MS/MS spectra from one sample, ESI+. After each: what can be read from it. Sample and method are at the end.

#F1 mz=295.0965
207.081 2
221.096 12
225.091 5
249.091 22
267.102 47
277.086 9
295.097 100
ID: The ion is C18H15O4+. Elutes at 4.9 min.
Annotated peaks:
- 295.097 C18H15O4+ (precursor)
- 277.086 C18H13O3+ (H2O lost)
- 267.102 C17H15O3+ (CO lost)
- 249.091 C17H13O2+ (CH2O2 lost)
- 225.091 C15H13O2+ (C3H2O2 lost)
- 221.096 C16H13O+ (C2H2O3 lost)
- 207.081 C15H11O+ (C3H4O3 lost)

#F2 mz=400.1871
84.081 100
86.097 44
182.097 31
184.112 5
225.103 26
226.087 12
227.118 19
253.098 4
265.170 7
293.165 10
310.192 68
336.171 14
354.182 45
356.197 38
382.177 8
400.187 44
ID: Ion formula probably C21H26N3O5+. Elutes at 4.6 min.
Annotated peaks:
- 400.187 C21H26N3O5+ (precursor)
- 382.177 C21H24N3O4+ (H2O lost)
- 356.197 C20H26N3O3+ (CO2 lost)
- 354.182 C20H24N3O3+ (CH2O2 lost)
- 336.171 C20H22N3O2+ (CH2O2 + H2O lost)
- 310.192 C19H24N3O+ (C2H2O4 lost)
- 293.165 C19H21N2O+ (C2H5NO4 lost)
- 265.170 C18H21N2+ (C3H5NO5 lost)
- 253.098 C15H13N2O2+ (C6H13NO3 lost)
- 227.118 C14H15N2O+ (C7H11NO4 lost)
- 226.087 C14H12NO2+ (C7H14N2O3 lost)
- 225.103 C14H13N2O+ (C7H13NO4 lost)
- 184.112 C13H14N+
- 182.097 C13H12N+
- 86.097 C5H12N+
- 84.081 C5H10N+

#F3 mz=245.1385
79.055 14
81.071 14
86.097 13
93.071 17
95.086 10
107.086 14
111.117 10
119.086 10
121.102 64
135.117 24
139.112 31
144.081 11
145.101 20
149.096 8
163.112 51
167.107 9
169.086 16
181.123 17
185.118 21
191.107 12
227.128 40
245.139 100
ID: Formula only (level 4): C12H20O5, [M+H]+. Elutes at 4.7 min.
Annotated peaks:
- 245.139 C12H21O5+ (precursor)
- 227.128 C12H19O4+ (H2O lost)
- 191.107 C12H15O2+ (3 H2O lost)
- 185.118 C10H17O3+ (C2H4O2 lost)
- 181.123 C11H17O2+ (CH2O2 + H2O lost)
- 169.086 C9H13O3+ (C3H8O2 lost)
- 167.107 C10H15O2+ (C2H6O3 lost)
- 163.112 C11H15O+ (CH6O4 lost)
- 149.096 C10H13O+ (C2H8O4 lost)
- 145.101 C11H13+ (CH8O5 lost)
- 139.112 C9H15O+ (C3H6O4 lost)
- 135.117 C10H15+ (C2H6O5 lost)
- 121.102 C9H13+ (C3H8O5 lost)
- 119.086 C9H11+ (C3H10O5 lost)
- 111.117 C8H15+ (C4H6O5 lost)
- 107.086 C8H11+ (C4H10O5 lost)
- 95.086 C7H11+ (C5H10O5 lost)
- 93.071 C7H9+ (C5H12O5 lost)
- 81.071 C6H9+ (C6H12O5 lost)
- 79.055 C6H7+ (C6H14O5 lost)

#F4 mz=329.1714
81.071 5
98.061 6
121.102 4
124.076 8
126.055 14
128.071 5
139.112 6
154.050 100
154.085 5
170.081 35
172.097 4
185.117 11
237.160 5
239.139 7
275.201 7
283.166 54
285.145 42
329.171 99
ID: The ion is C15H25N2O6+. Elutes at 4.9 min.
Annotated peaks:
- 329.171 C15H25N2O6+ (precursor)
- 285.145 C13H21N2O5+ (C2H4O lost)
- 283.166 C14H23N2O4+ (CH2O2 lost)
- 239.139 C12H19N2O3+ (C3H6O3 lost)
- 237.160 C13H21N2O2+ (C2H4O4 lost)
- 185.117 C10H17O3+ (C5H8N2O3 lost)
- 172.097 C8H14NO3+ (C7H11NO3 lost)
- 170.081 C8H12NO3+ (C7H13NO3 lost)
- 154.050 C7H8NO3+ (C8H17NO3 lost)
- 139.112 C9H15O+ (C6H10N2O5 lost)
- 128.071 C6H10NO2+
- 126.055 C6H8NO2+
- 124.076 C7H10NO+
- 121.102 C9H13+
- 98.061 C5H8NO+
- 81.071 C6H9+

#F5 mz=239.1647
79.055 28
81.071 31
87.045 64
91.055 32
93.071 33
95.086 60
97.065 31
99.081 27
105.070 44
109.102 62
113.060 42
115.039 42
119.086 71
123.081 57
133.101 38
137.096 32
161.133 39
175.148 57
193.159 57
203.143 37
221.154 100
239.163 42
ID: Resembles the [M+H-H2O]+ spectrum of 5-hydroxyculmorin (CC1(C)C(O)CCC2(C)C3C(O)CC2(C)C(O)C31, m/z 237.1849); the precursor differs by +O -CH2. Ion formula C14H23O3+. The scaffold is a hypothesis. Elutes at 4.8 min.
Annotated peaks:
- 239.163 C14H23O3+ (precursor)
- 221.154 C14H21O2+ (H2O lost)
- 203.143 C14H19O+ (2 H2O lost)
- 193.159 C13H21O+ (CH2O2 lost)
- 175.148 C13H19+ (CH2O2 + H2O lost)
- 161.133 C12H17+ (C2H6O3 lost)
- 137.096 C9H13O+ (C5H10O2 lost)
- 133.101 C10H13+ (C4H10O3 lost)
- 123.081 C8H11O+ (C6H12O2 lost)
- 119.086 C9H11+ (C5H12O3 lost)
- 113.060 C6H9O2+ (C8H14O lost)
- 109.102 C8H13+ (C6H10O3 lost)
- 105.070 C8H9+ (C6H14O3 lost)
- 99.081 C6H11O+ (C8H12O2 lost)
- 97.065 C6H9O+ (C8H14O2 lost)
- 95.086 C7H11+ (C7H12O3 lost)
- 93.071 C7H9+ (C7H14O3 lost)
- 91.055 C7H7+ (C7H16O3 lost)
- 87.045 C4H7O2+ (C10H16O lost)
- 81.071 C6H9+ (C8H14O3 lost)

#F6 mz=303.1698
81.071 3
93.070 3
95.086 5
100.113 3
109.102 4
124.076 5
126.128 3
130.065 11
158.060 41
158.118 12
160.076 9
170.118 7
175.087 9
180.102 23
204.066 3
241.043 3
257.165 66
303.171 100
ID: C17H23N2O3+; most likely C17H22N2O3 as [M+H]+. No structure assigned. Elutes at 4.9 min.
Annotated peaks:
- 303.171 C17H23N2O3+ (precursor)
- 257.165 C16H21N2O+ (CH2O2 lost)
- 204.066 C11H10NO3+ (C6H13N lost)
- 180.102 C10H14NO2+ (C7H9NO lost)
- 175.087 C10H11N2O+ (C7H12O2 lost)
- 170.118 C9H16NO2+ (C8H7NO lost)
- 160.076 C10H10NO+ (C7H13NO2 lost)
- 158.118 C8H16NO2+ (C9H7NO lost)
- 158.060 C10H8NO+ (C7H15NO2 lost)
- 130.065 C9H8N+ (C8H15NO3 lost)
- 126.128 C8H16N+ (C9H7NO3 lost)
- 124.076 C7H10NO+ (C10H13NO2 lost)
- 109.102 C8H13+ (C9H10N2O3 lost)
- 100.113 C6H14N+
- 95.086 C7H11+
- 93.070 C7H9+
- 81.071 C6H9+

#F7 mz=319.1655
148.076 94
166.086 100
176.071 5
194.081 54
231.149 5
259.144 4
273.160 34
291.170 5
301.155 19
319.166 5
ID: C17H23N2O4+; most likely C17H22N2O4 as [M+H]+. No structure assigned. Elutes at 5.0 min.
Annotated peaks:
- 319.166 C17H23N2O4+ (precursor)
- 301.155 C17H21N2O3+ (H2O lost)
- 291.170 C16H23N2O3+ (CO lost)
- 273.160 C16H21N2O2+ (CH2O2 lost)
- 259.144 C15H19N2O2+ (C2H4O2 lost)
- 231.149 C14H19N2O+ (C3H4O3 lost)
- 194.081 C10H12NO3+ (C7H11NO lost)
- 176.071 C10H10NO2+ (C7H13NO2 lost)
- 166.086 C9H12NO2+ (C8H11NO2 lost)
- 148.076 C9H10NO+ (C8H13NO3 lost)

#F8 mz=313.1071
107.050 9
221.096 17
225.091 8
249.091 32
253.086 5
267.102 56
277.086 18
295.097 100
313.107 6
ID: The ion is C18H17O5+. Elutes at 4.9 min.
Annotated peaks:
- 313.107 C18H17O5+ (precursor)
- 295.097 C18H15O4+ (H2O lost)
- 277.086 C18H13O3+ (2 H2O lost)
- 267.102 C17H15O3+ (CH2O2 lost)
- 253.086 C16H13O3+ (C2H4O2 lost)
- 249.091 C17H13O2+ (CH2O2 + H2O lost)
- 225.091 C15H13O2+ (C3H4O3 lost)
- 221.096 C16H13O+ (C2H4O4 lost)
- 107.050 C7H7O+

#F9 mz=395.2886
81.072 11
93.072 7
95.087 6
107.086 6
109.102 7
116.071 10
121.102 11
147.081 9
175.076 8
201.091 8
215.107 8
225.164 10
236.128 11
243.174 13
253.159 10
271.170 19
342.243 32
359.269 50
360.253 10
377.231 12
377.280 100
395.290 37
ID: C22H39N2O4+; most likely C22H38N2O4 as [M+H]+. No structure assigned. Elutes at 4.9 min.
Annotated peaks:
- 395.290 C22H39N2O4+ (precursor)
- 377.280 C22H37N2O3+ (H2O lost)
- 360.253 C22H34NO3+ (H2O + NH3 lost)
- 359.269 C22H35N2O2+ (2 H2O lost)
- 342.243 C22H32NO2+ (2 H2O + NH3 lost)
- 236.128 C13H18NO3+ (C9H21NO lost)
- 215.107 C14H15O2+ (C8H24N2O2 lost)
- 201.091 C13H13O2+ (C9H26N2O2 lost)
- 175.076 C11H11O2+
- 147.081 C10H11O+
- 121.102 C9H13+
- 116.071 C5H10NO2+
- 109.102 C8H13+
- 107.086 C8H11+

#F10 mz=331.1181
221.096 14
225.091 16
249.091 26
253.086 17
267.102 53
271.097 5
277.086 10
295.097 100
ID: C18H19O6+; most likely C18H18O6 as [M+H]+. No structure assigned. Elutes at 4.9 min.
Annotated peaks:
- 295.097 C18H15O4+ (2 H2O lost)
- 277.086 C18H13O3+ (3 H2O lost)
- 271.097 C16H15O4+ (C2H4O2 lost)
- 267.102 C17H15O3+ (CH2O2 + H2O lost)
- 253.086 C16H13O3+ (C2H6O3 lost)
- 249.091 C17H13O2+ (CH6O4 lost)
- 225.091 C15H13O2+ (C3H6O4 lost)
- 221.096 C16H13O+ (C2H6O5 lost)
Chance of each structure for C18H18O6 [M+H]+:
- 0.26 O=C(O)CCc1ccc(O)c(-c2cc(CCC(=O)O)ccc2O)c1
- 0.08 O=C(O)CCc1ccc(Oc2cc(CCC(=O)O)ccc2O)cc1
- 0.66 not listed

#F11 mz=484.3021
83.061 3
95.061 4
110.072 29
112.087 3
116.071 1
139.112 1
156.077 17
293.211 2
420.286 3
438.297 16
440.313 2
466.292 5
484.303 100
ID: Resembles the [M+H]+ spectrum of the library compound (CCCCCCCCCCCC(=O)NC(Cc1c[nH]cn1)C(=O)O, m/z 338.2438); the precursor differs by +C6H10O4. So [M+H]+ of C24H41N3O7. The link is tentative. Elutes at 4.9 min.
Annotated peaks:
- 484.303 C24H42N3O7+ (precursor)
- 466.292 C24H40N3O6+ (H2O lost)
- 438.297 C23H40N3O5+ (CH2O2 lost)
- 156.077 C6H10N3O2+
- 112.087 C5H10N3+
- 110.072 C5H8N3+
- 95.061 C5H7N2+
- 83.061 C4H7N2+

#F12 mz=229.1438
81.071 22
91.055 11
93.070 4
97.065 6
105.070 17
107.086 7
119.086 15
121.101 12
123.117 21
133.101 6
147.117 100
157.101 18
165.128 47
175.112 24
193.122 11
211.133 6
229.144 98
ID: Level 3: C12H20O4 | [M+H]+ | FA 12:2;O2 or isomer. (fatty acid). Elutes at 4.7 min.
Annotated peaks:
- 229.144 C12H21O4+ (precursor)
- 193.122 C12H17O2+ (2 H2O lost)
- 175.112 C12H15O+ (3 H2O lost)
- 165.128 C11H17O+ (CH2O2 + H2O lost)
- 157.101 C12H13+ (H8O4 lost)
- 147.117 C11H15+ (CH6O4 lost)
- 133.101 C10H13+ (C2H8O4 lost)
- 123.117 C9H15+ (C3H6O4 lost)
- 121.101 C9H13+ (C3H8O4 lost)
- 119.086 C9H11+ (C3H10O4 lost)
- 107.086 C8H11+ (C4H10O4 lost)
- 105.070 C8H9+ (C4H12O4 lost)
- 97.065 C6H9O+ (C6H12O3 lost)
- 93.070 C7H9+ (C5H12O4 lost)
- 91.055 C7H7+ (C5H14O4 lost)
- 81.071 C6H9+ (C6H12O4 lost)

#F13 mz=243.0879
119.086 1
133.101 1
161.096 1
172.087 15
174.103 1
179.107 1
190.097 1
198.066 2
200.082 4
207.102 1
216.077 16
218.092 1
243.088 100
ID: Neutral formula C12H10N4O2 ([M+H]+); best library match lumichrome, SMILES [nH]1c(=O)[nH]c(=O)c2nc3cc(C)c(C)cc3nc12. Class: Organoheterocyclic compounds / Pteridines and derivatives. Elutes at 4.5 min.
Annotated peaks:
- 243.088 C12H11N4O2+ (precursor)
- 216.077 C11H10N3O2+ (HCN lost)
- 200.082 C11H10N3O+ (HNCO lost)
- 198.066 C11H8N3O+ (CH3NO lost)
- 172.087 C10H10N3+ (C2HNO2 lost)

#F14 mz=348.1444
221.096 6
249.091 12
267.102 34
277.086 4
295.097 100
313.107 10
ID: The ion is C18H22NO6+. Elutes at 4.9 min.
Annotated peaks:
- 313.107 C18H17O5+ (H2O + NH3 lost)
- 295.097 C18H15O4+ (2 H2O + NH3 lost)
- 277.086 C18H13O3+ (H9NO3 lost)
- 267.102 C17H15O3+ (CH7NO3 lost)
- 249.091 C17H13O2+ (CH9NO4 lost)
- 221.096 C16H13O+ (C2H9NO5 lost)

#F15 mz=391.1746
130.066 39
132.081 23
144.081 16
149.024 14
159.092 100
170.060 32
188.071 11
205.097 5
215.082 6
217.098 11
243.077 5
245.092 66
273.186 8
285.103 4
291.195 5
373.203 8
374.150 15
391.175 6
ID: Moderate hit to H-trp-trp-oh, c1[nH]c2ccccc2c1CC(N)C(=O)NC(Cc1c[nH]c2ccccc12)C(=O)O; C22H22N4O3 as [M+H]+. The formula is firmer than the structure. Class: Carboxylic acids and derivatives. Elutes at 4.7 min.
Annotated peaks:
- 391.175 C22H23N4O3+ (precursor)
- 374.150 C22H20N3O3+ (NH3 lost)
- 285.103 C19H13N2O+ (C3H10N2O2 lost)
- 245.092 C13H13N2O3+ (C9H10N2 lost)
- 243.077 C13H11N2O3+ (C9H12N2 lost)
- 217.098 C12H13N2O2+ (C10H10N2O lost)
- 215.082 C12H11N2O2+ (C10H12N2O lost)
- 205.097 C11H13N2O2+ (C11H10N2O lost)
- 188.071 C11H10NO2+
- 170.060 C11H8NO+
- 159.092 C10H11N2+
- 149.024 C8H5O3+
- 144.081 C10H10N+
- 132.081 C9H10N+
- 130.066 C9H8N+

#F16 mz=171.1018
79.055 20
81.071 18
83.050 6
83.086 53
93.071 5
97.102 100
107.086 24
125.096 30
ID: The ion is C9H15O3+. Elutes at 4.6 min.
Annotated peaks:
- 125.096 C8H13O+ (CH2O2 lost)
- 107.086 C8H11+ (CH2O2 + H2O lost)
- 97.102 C7H13+ (C2H2O3 lost)
- 93.071 C7H9+ (C2H6O3 lost)
- 83.086 C6H11+ (C3H4O3 lost)
- 83.050 C5H7O+ (C4H8O2 lost)
- 81.071 C6H9+ (C3H6O3 lost)
- 79.055 C6H7+ (C3H8O3 lost)

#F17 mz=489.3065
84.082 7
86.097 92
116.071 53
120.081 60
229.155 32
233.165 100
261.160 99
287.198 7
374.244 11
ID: C26H41N4O5+; most likely C26H40N4O5 as [M+H]+. No structure assigned. Class: Polypeptides. Elutes at 5.0 min.
Annotated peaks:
- 374.244 C21H32N3O3+ (C5H9NO2 lost)
- 287.198 C14H27N2O4+
- 261.160 C15H21N2O2+
- 233.165 C14H21N2O+
- 229.155 C11H21N2O3+
- 120.081 C8H10N+
- 116.071 C5H10NO2+
- 86.097 C5H12N+
- 84.082 C5H10N+
Chance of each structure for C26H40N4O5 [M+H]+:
- 0.09 CCC(C)C(N)C(=O)NC(Cc1ccccc1)C(=O)NC(C(=O)N1CCCC1C(=O)O)C(C)CC (in silico)
- 0.03 CCC(C)C(N)C(=O)NC(Cc1ccccc1)C(=O)NC(CC(C)C)C(=O)N1CCCC1C(=O)O (in silico)
- 0.03 CCC(C)C(NC(=O)C(Cc1ccccc1)NC(=O)C(N)CC(C)C)C(=O)N1CCCC1C(=O)O (in silico)
- 0.85 not listed

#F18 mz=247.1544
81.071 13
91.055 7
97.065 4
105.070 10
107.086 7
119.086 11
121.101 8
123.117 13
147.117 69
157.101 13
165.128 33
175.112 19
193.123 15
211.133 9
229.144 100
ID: C12H23O5+; most likely C12H22O5 as [M+H]+. No structure assigned. Elutes at 4.7 min.
Annotated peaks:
- 229.144 C12H21O4+ (H2O lost)
- 211.133 C12H19O3+ (2 H2O lost)
- 193.123 C12H17O2+ (3 H2O lost)
- 175.112 C12H15O+ (H8O4 lost)
- 165.128 C11H17O+ (CH6O4 lost)
- 157.101 C12H13+ (H10O5 lost)
- 147.117 C11H15+ (CH8O5 lost)
- 123.117 C9H15+ (C3H8O5 lost)
- 121.101 C9H13+ (C3H10O5 lost)
- 119.086 C9H11+ (C3H12O5 lost)
- 107.086 C8H11+ (C4H12O5 lost)
- 105.070 C8H9+ (C4H14O5 lost)
- 97.065 C6H9O+ (C6H14O4 lost)
- 91.055 C7H7+ (C5H16O5 lost)
- 81.071 C6H9+ (C6H14O5 lost)
Chance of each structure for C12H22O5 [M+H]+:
- 0.43 3-hydroxydodecanedioic acid, O=C(O)CCCCCCCCC(O)CC(=O)O
- 0.08 6-hydroxydodecanedioic acid, O=C(O)CCCCCC(O)CCCCC(=O)O
- 0.05 5-hydroxydodecanedioic acid, O=C(O)CCCCCCC(O)CCCC(=O)O
- 0.44 not listed

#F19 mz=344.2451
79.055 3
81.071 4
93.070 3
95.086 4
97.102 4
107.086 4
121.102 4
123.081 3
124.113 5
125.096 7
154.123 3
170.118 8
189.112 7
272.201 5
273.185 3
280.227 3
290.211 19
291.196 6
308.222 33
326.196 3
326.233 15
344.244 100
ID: The ion is C18H34NO5+. Elutes at 5.0 min.
Annotated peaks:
- 344.244 C18H34NO5+ (precursor)
- 326.233 C18H32NO4+ (H2O lost)
- 308.222 C18H30NO3+ (2 H2O lost)
- 291.196 C18H27O3+ (2 H2O + NH3 lost)
- 290.211 C18H28NO2+ (3 H2O lost)
- 280.227 C17H30NO2+ (CH2O2 + H2O lost)
- 273.185 C18H25O2+ (H9NO3 lost)
- 272.201 C18H26NO+ (H8O4 lost)
- 189.112 C9H17O4+ (C9H17NO lost)
- 170.118 C9H16NO2+ (C9H18O3 lost)
- 154.123 C9H16NO+ (C9H18O4 lost)
- 125.096 C8H13O+
- 124.113 C8H14N+
- 123.081 C8H11O+
- 121.102 C9H13+
- 107.086 C8H11+
- 97.102 C7H13+
- 95.086 C7H11+
- 93.070 C7H9+
- 81.071 C6H9+
- 79.055 C6H7+

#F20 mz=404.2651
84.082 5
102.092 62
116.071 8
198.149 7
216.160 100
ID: Ion formula probably C20H38NO7+. Elutes at 4.8 min.
Annotated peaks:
- 216.160 C11H22NO3+ (C9H16O4 lost)
- 198.149 C11H20NO2+

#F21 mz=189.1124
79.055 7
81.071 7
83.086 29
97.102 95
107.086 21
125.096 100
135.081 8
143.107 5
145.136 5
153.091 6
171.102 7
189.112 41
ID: C9H16O4, seen as [M+H]+. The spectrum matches Azelaic acid, O=C(O)CCCCCCCC(=O)O (MSI level 2). A positional isomer or stereoisomer could give the same spectrum. Compound class: Fatty Acyls. Elutes at 4.6 min.
Annotated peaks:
- 189.112 C9H17O4+ (precursor)
- 171.102 C9H15O3+ (H2O lost)
- 153.091 C9H13O2+ (2 H2O lost)
- 143.107 C8H15O2+ (CH2O2 lost)
- 135.081 C9H11O+ (3 H2O lost)
- 125.096 C8H13O+ (CH2O2 + H2O lost)
- 107.086 C8H11+ (CH6O4 lost)
- 97.102 C7H13+ (C2H4O4 lost)
- 83.086 C6H11+ (C3H6O4 lost)
- 81.071 C6H9+ (C3H8O4 lost)
- 79.055 C6H7+ (C3H10O4 lost)

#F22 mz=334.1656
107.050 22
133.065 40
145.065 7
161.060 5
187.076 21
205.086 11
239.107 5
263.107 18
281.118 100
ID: The ion is C18H24NO5+. Elutes at 4.6 min.
Annotated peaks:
- 281.118 C18H17O3+ (2 H2O + NH3 lost)
- 263.107 C18H15O2+ (H9NO3 lost)
- 239.107 C16H15O2+ (C2H9NO3 lost)
- 205.086 C12H13O3+ (C6H11NO2 lost)
- 187.076 C12H11O2+ (C6H13NO3 lost)
- 161.060 C10H9O2+ (C8H15NO3 lost)
- 145.065 C10H9O+ (C8H15NO4 lost)
- 133.065 C9H9O+
- 107.050 C7H7O+

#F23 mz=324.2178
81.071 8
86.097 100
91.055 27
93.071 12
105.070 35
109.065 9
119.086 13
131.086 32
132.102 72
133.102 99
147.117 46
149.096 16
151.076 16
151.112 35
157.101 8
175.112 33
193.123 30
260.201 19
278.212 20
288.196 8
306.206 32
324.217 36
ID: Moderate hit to JA-L-Ile, CCC=CCC1C(=O)CCC1CC(=O)NC(C(=O)O)C(C)CC; C18H29NO4 as [M+H]+. The formula is firmer than the structure. Compound class: Organic acids and derivatives / Carboxylic acids and derivatives. Elutes at 4.6 min.
Annotated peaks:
- 324.217 C18H30NO4+ (precursor)
- 306.206 C18H28NO3+ (H2O lost)
- 278.212 C17H28NO2+ (CH2O2 lost)
- 260.201 C17H26NO+ (CH2O2 + H2O lost)
- 193.123 C12H17O2+ (C6H13NO2 lost)
- 175.112 C12H15O+ (C6H15NO3 lost)
- 151.112 C10H15O+ (C8H15NO3 lost)
- 149.096 C10H13O+ (C8H17NO3 lost)
- 147.117 C11H15+ (C7H15NO4 lost)
- 133.102 C10H13+ (C8H17NO4 lost)
- 132.102 C6H14NO2+ (C12H16O2 lost)
- 131.086 C10H11+ (C8H19NO4 lost)
- 119.086 C9H11+
- 109.065 C7H9O+
- 105.070 C8H9+
- 93.071 C7H9+
- 91.055 C7H7+
- 86.097 C5H12N+
- 81.071 C6H9+

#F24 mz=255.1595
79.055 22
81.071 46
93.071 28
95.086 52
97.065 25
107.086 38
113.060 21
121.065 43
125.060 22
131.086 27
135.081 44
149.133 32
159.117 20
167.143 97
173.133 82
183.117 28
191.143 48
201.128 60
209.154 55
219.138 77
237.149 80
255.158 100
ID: The ion is C14H23O4+. Elutes at 4.5 min.
Annotated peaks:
- 255.158 C14H23O4+ (precursor)
- 237.149 C14H21O3+ (H2O lost)
- 219.138 C14H19O2+ (2 H2O lost)
- 209.154 C13H21O2+ (CH2O2 lost)
- 201.128 C14H17O+ (3 H2O lost)
- 191.143 C13H19O+ (CH2O2 + H2O lost)
- 183.117 C14H15+ (H8O4 lost)
- 173.133 C13H17+ (CH6O4 lost)
- 167.143 C11H19O+ (C3H4O3 lost)
- 159.117 C12H15+ (C2H8O4 lost)
- 149.133 C11H17+ (C3H6O4 lost)
- 135.081 C9H11O+ (C5H12O3 lost)
- 131.086 C10H11+ (C4H12O4 lost)
- 125.060 C7H9O2+ (C7H14O2 lost)
- 121.065 C8H9O+ (C6H14O3 lost)
- 113.060 C6H9O2+ (C8H14O2 lost)
- 107.086 C8H11+ (C6H12O4 lost)
- 97.065 C6H9O+ (C8H14O3 lost)
- 95.086 C7H11+ (C7H12O4 lost)
- 93.071 C7H9+ (C7H14O4 lost)
- 81.071 C6H9+ (C8H14O4 lost)
- 79.055 C6H7+ (C8H16O4 lost)

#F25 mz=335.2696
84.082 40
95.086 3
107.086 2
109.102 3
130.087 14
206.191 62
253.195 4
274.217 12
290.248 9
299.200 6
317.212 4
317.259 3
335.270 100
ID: The ion is C20H35N2O2+. Class: Carboxylic acids and derivatives. Elutes at 4.9 min.
Annotated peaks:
- 335.270 C20H35N2O2+ (precursor)
- 317.259 C20H33N2O+ (H2O lost)
- 290.248 C19H32NO+ (CH3NO lost)
- 274.217 C18H28NO+ (C2H7NO lost)
- 253.195 C19H25+ (CH10N2O2 lost)
- 206.191 C14H24N+ (C6H11NO2 lost)
- 130.087 C6H12NO2+
- 109.102 C8H13+
- 107.086 C8H11+
- 95.086 C7H11+
- 84.082 C5H10N+

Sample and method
Sample origin: Mus musculus
Acquired on: Q Exactive
Preparation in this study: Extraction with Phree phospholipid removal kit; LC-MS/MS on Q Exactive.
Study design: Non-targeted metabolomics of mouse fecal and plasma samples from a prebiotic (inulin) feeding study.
Extract: Phree phospholipid removal kit
Material: feces
Treatment: inulin prebiotic
Study: Plasma and Fecal Samples
Keywords: metabolomics, plasma
